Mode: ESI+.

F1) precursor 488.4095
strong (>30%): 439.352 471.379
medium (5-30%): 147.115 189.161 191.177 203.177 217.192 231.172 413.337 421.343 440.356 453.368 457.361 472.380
Likely formula C31H50O3 ([M+NH4]+, ion C31H54NO3+). RT 931 s.
Assigned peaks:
- 147.115 = C11H15+
- 231.172 = C16H23O+
- 413.337 = C28H45O2+
- 421.343 = C30H45O+
- 439.352 = C30H47O2+
- 453.368 = C31H49O2+
- 471.379 = C31H51O3+

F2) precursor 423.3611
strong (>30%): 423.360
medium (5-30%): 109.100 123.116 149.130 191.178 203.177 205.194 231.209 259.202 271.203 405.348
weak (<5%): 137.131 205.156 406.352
Composition C30H47O+; not identified further. RT 936 s.
Assigned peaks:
- 109.100 = C8H13+
- 123.116 = C9H15+
- 205.156 = C14H21O+
- 231.209 = C17H27+
- 259.202 = C18H27O+
- 271.203 = C19H27O+
- 405.348 = C30H45+
- 423.360 = precursor

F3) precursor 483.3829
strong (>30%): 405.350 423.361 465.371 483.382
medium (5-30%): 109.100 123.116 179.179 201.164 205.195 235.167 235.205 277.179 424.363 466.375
Likely formula C32H50O3 ([M+H]+, ion C32H51O3+). RT 937 s.
Assigned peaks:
- 109.100 = C8H13+
- 123.116 = C9H15+
- 179.179 = C13H23+
- 201.164 = C15H21+
- 235.167 = C15H23O2+
- 235.205 = C16H27O+
- 277.179 = C17H25O3+
- 405.350 = C30H45+
- 423.361 = C30H47O+
- 465.371 = C32H49O2+
- 483.382 = precursor

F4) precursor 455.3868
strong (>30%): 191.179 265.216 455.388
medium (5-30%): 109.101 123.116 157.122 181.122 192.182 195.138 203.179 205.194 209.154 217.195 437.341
Composition C31H51O2+; not identified further. RT 937 s.
Assigned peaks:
- 109.101 = C8H13+
- 123.116 = C9H15+
- 157.122 = C9H17O2+
- 181.122 = C11H17O2+
- 195.138 = C12H19O2+
- 209.154 = C13H21O2+
- 265.216 = C17H29O2+
- 455.388 = precursor

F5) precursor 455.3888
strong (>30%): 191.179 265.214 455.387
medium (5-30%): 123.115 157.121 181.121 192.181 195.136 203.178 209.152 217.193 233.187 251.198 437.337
Composition C31H51O2+; not identified further. RT 938 s.
Assigned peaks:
- 123.115 = C9H15+
- 157.121 = C9H17O2+
- 181.121 = C11H17O2+
- 195.136 = C12H19O2+
- 209.152 = C13H21O2+
- 233.187 = C16H25O+
- 251.198 = C16H27O2+
- 265.214 = C17H29O2+
- 455.387 = precursor

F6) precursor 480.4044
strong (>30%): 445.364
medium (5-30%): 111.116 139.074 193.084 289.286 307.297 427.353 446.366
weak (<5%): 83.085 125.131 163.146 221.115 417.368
Likely formula C29H50O4 ([M+NH4]+, ion C29H54NO4+). RT 938 s.
Assigned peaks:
- 111.116 = C8H15+
- 139.074 = C8H11O2+
- 193.084 = C11H13O3+
- 289.286 = C21H37+
- 307.297 = C21H39O+
- 427.353 = C29H47O2+
- 445.364 = C29H49O3+

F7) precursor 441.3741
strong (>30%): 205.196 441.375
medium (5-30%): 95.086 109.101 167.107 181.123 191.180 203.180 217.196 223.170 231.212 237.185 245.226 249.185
Composition C30H49O2+; not identified further. RT 940 s.
Assigned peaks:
- 95.086 = C7H11+
- 109.101 = C8H13+
- 167.107 = C10H15O2+
- 181.123 = C11H17O2+
- 223.170 = C14H23O2+
- 231.212 = C17H27+
- 237.185 = C15H25O2+
- 245.226 = C18H29+
- 249.185 = C16H25O2+
- 441.375 = precursor

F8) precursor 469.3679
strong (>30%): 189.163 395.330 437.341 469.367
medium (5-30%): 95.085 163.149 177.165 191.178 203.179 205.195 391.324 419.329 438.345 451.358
Tentative composition C31H49O3+. RT 944 s.
Assigned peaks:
- 95.085 = C7H11+
- 163.149 = C12H19+
- 391.324 = C25H43O3+
- 395.330 = C28H43O+
- 419.329 = C30H43O+
- 437.341 = C30H45O2+
- 451.358 = C31H47O2+
- 469.367 = precursor

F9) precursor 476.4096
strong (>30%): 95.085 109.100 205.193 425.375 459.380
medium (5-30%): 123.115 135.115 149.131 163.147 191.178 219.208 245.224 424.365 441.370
Composition C30H54NO3+; not identified further. RT 947 s.
Assigned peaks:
- 95.085 = C7H11+
- 109.100 = C8H13+
- 123.115 = C9H15+
- 135.115 = C10H15+
- 163.147 = C12H19+
- 219.208 = C16H27+
- 245.224 = C18H29+
- 441.370 = C30H49O2+
- 459.380 = C30H51O3+

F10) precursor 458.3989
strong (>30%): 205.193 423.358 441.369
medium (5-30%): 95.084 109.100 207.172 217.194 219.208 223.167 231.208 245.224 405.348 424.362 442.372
Composition C30H52NO2+; not identified further. RT 948 s.
Assigned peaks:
- 95.084 = C7H11+
- 109.100 = C8H13+
- 207.172 = C14H23O+
- 219.208 = C16H27+
- 223.167 = C14H23O2+
- 231.208 = C17H27+
- 245.224 = C18H29+
- 405.348 = C30H45+
- 423.358 = C30H47O+
- 441.369 = C30H49O2+

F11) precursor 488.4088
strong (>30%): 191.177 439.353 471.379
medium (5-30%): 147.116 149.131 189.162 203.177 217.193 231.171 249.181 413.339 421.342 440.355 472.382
Likely formula C31H50O3 ([M+NH4]+, ion C31H54NO3+). RT 948 s.
Assigned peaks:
- 147.116 = C11H15+
- 413.339 = C28H45O2+
- 421.342 = C30H45O+
- 439.353 = C30H47O2+
- 471.379 = C31H51O3+

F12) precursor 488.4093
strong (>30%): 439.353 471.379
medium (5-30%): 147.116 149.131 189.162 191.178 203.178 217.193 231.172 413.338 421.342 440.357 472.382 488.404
Likely formula C31H50O3 ([M+NH4]+, ion C31H54NO3+). RT 951 s.
Assigned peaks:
- 147.116 = C11H15+
- 231.172 = C16H23O+
- 413.338 = C28H45O2+
- 421.342 = C30H45O+
- 439.353 = C30H47O2+
- 471.379 = C31H51O3+
- 488.404 = precursor

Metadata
Organism: Euphorbia platyclada
Instrument: Maxis II q-TOF
Study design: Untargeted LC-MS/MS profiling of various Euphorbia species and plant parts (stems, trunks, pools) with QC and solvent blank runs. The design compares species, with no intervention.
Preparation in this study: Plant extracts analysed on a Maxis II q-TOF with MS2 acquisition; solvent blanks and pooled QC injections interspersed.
Study: Various plant parts
MassIVE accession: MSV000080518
